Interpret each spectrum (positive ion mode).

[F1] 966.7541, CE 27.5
67.0546(676) (C5H7+)
79.0545(701) (C6H7+)
81.0701(999) (C6H9+)
91.0546(917) (C7H7+)
93.0703(917) (C7H9+)
95.0859(960) (C7H11+)
105.0703(534) (C8H9+)
107.0859(417) (C8H11+)
109.1016(396) (C8H13+)
117.0702(530) (C9H9+)
119.0860(654) (C9H11+)
121.1018(490) (C9H13+)
131.0860(720) (C10H11+)
133.1017(564) (C10H13+)
135.1172(381) (C10H15+)
145.1019(433) (C11H13+)
337.2739(369) (C21H37O3+)
621.4890(520) (C41H65O4+)
Call: triacylglycerol; TG 60:13; C63H96O6; [M+NH4]+. tR 18.7 min.

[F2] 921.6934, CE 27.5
67.0546(54) (C5H7+)
81.0703(65) (C6H9+)
91.0546(54) (C7H7+)
91.9504(61)
93.0703(55) (C7H9+)
95.0860(58) (C7H11+)
107.0860(52) (C8H11+)
121.1018(40) (C9H13+)
337.2751(78) (C21H37O3+)
595.4758(40)
597.4896(53)
617.4565(92)
619.4714(135)
621.4874(42)
641.4472(117)
643.4731(154)
645.4885(67)
921.6999(999) (C59H94NaO6+ precursor)
Call: Ion formula probably C59H94NaO6+. tR 18.6 min.

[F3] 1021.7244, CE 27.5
71.9005(63)
81.0707(67) (C6H9+)
91.0545(177) (C7H7+)
91.9480(132)
91.9536(249)
204.8775(76)
321.3393(75)
351.2316(147)
691.4748(80)
693.4874(685)
717.4836(256) (C47H66NaO4+)
1021.7325(999) (C67H98NaO6+ precursor)
Call: Ion formula probably C67H98NaO6+. tR 18.6 min.

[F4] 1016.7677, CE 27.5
79.0545(548) (C6H7+)
81.0702(747) (C6H9+)
91.0545(999) (C7H7+)
91.9494(462)
93.0702(537) (C7H9+)
95.0858(649) (C7H11+)
105.0702(591) (C8H9+)
107.0860(381) (C8H11+)
117.0706(476) (C9H9+)
119.0863(758) (C9H11+)
121.1019(401) (C9H13+)
131.0861(538) (C10H11+)
133.1018(606) (C10H13+)
143.0861(331) (C11H11+)
145.1019(377) (C11H13+)
159.1176(326) (C12H15+)
203.1805(400) (C15H23+)
308.2965(553) (C20H38NO+)
Call: Composition C67H102NO6+; not identified further. Class: Glycerolipids. tR 18.6 min.

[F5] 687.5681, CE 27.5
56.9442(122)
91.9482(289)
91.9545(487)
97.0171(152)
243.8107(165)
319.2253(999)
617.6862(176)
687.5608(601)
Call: Not annotated. tR 18.6 min.

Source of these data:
Sample origin: Mus musculus
Instrument: Thermo Q Exactive Orbitrap
Study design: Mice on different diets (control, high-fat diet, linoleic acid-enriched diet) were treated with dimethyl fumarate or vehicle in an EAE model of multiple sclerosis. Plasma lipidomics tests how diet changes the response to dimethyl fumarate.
Medium: control diet
Material: blood plasma
Treatment: dimethyl fumarate
This injection: chromatography: Reversed phase; Thermo Acclaim C30 (150 x 2.1mm,3um); sample source: Plasma
Dataset: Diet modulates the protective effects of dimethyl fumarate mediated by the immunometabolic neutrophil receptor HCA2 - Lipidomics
